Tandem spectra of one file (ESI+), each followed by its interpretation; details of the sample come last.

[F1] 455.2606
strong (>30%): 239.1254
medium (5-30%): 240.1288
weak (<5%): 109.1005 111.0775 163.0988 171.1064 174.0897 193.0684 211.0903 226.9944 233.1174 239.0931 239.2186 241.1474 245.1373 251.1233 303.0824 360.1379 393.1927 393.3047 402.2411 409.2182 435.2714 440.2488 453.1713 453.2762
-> Ion formula C22H40NaO8+; adduct and structure open. Confidence 0.98. RT = 4.3 min

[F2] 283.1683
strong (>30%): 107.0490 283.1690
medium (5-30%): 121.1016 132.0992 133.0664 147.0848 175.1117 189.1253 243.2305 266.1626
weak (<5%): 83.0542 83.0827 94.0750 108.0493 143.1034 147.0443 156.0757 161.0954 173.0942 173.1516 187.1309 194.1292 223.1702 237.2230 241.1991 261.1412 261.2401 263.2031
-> Ion formula C19H23O2+; adduct and structure open. Confidence 0.96. RT = 4.3 min.
Fragment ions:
- 107.0490 C7H7O+
- 121.1016 C9H13+
- 147.0443 C9H7O2+
- 161.0954 C11H13O+
- 175.1117 C12H15O+
- 283.1690 precursor

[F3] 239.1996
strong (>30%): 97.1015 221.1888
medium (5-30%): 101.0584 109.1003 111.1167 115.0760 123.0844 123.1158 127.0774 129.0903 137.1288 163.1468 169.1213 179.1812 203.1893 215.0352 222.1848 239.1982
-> Likely formula C15H26O2 ([M+H]+, ion C15H27O2+). Confidence 0.74. RT = 6.5 min.
Fragment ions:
- 97.1015 C7H13+
- 101.0584 C5H9O2+
- 109.1003 C8H13+
- 111.1167 C8H15+
- 115.0760 C6H11O2+
- 123.1158 C9H15+
- 129.0903 C7H13O2+
- 163.1468 C12H19+ (C3H8O2 lost)
- 169.1213 C10H17O2+ (C5H10 lost)
- 221.1888 C15H25O+ (H2O lost)
- 239.1982 precursor

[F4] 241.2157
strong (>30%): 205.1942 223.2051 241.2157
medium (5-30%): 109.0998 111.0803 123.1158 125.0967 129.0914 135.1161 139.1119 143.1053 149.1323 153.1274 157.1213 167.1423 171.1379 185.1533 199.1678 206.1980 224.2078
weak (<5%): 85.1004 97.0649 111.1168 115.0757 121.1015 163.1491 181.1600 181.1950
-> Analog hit: gamma-Dodecalactone | CCCCCCCCC1CCC(=O)O1 | [M+H]+ | delta +42.0470 | +C3H6. Formula C15H28O2, [M+H]+. The formula is firmer than the structure. RT = 6.8 min.
Fragment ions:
- 85.1004 C6H13+
- 109.0998 C8H13+
- 111.0803 C7H11O+
- 115.0757 C6H11O2+
- 121.1015 C9H13+
- 123.1158 C9H15+
- 125.0967 C8H13O+
- 129.0914 C7H13O2+
- 139.1119 C9H15O+
- 143.1053 C8H15O2+ (C7H14 lost)
- 153.1274 C10H17O+ (C5H12O lost)
- 157.1213 C9H17O2+ (C6H12 lost)
- 163.1491 C12H19+ (C3H10O2 lost)
- 167.1423 C11H19O+ (C4H10O lost)
- 171.1379 C10H19O2+ (C5H10 lost)
- 185.1533 C11H21O2+ (C4H8 lost)
- 199.1678 C12H23O2+ (C3H6 lost)
- 205.1942 C15H25+ (2 H2O lost)
- 223.2051 C15H27O+ (H2O lost)
- 241.2157 precursor

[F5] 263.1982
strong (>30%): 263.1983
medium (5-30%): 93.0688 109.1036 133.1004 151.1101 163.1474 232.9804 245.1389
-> Ion formula C15H28NaO2+; adduct and structure open. This ion alone may not settle the call. Confidence 0.95. RT = 6.8 min.
Fragment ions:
- 93.0688 C7H9+
- 133.1004 C10H13+
- 151.1101 C8H16NaO+
- 163.1474 C12H19+
- 263.1983 precursor

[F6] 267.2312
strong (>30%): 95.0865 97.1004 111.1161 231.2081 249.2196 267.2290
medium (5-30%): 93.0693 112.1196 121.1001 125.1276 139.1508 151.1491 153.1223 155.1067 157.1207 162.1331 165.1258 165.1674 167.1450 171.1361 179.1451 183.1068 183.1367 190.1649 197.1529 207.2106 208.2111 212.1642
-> Ion formula C17H31O2+; adduct and structure open. Confidence 0.99. RT = 7.1 min.
Possible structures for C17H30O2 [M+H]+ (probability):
- 5-[(Z)-tridec-5-enyl]oxolan-2-one, CCCCCCCC=CCCCCC1CCC(=O)O1 0.04
- not listed 0.96
Fragment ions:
- 93.0693 C7H9+
- 95.0865 C7H11+
- 97.1004 C7H13+
- 111.1161 C8H15+
- 121.1001 C9H13+
- 151.1491 C11H19+
- 155.1067 C9H15O2+
- 157.1207 C9H17O2+
- 165.1258 C11H17O+
- 183.1367 C11H19O2+ (C6H12 lost)
- 197.1529 C12H21O2+ (C5H10 lost)
- 207.2106 C15H27+ (C2H4O2 lost)
- 249.2196 C17H29O+ (H2O lost)
- 267.2290 precursor

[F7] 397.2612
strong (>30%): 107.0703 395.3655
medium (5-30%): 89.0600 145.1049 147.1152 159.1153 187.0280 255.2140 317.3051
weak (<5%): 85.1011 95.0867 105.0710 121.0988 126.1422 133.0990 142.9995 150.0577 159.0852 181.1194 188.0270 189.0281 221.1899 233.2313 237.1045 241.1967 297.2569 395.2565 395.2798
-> Likely formula C19H40O6S ([M+H]+, ion C19H41O6S+). Confidence 0.90. RT = 7.2 min.
Possible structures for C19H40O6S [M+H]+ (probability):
- 2-(2-pentadecoxyethoxy)ethyl hydrogen sulfate, CCCCCCCCCCCCCCCOCCOCCOS(=O)(=O)O 0.41
- not listed 0.59
Fragment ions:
- 89.0600 C4H9O2+
- 107.0703 C4H11O3+
- 145.1049 C8H17S+
- 159.1153 C12H15+
- 187.0280 C4H11O6S+
- 255.2140 C16H31S+
- 317.3051 C19H41O3+ (SO3 lost)

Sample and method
Source: Homo sapiens
Instrument: maXis
Preparation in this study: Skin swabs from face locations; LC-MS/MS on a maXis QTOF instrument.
Material: facial skin swab
Time: day 1, 8 hours after first use
Treatment: Colgate facial cleanser
Study: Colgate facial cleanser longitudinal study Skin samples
Keywords: Facial cleanser, skin, temporal
MassIVE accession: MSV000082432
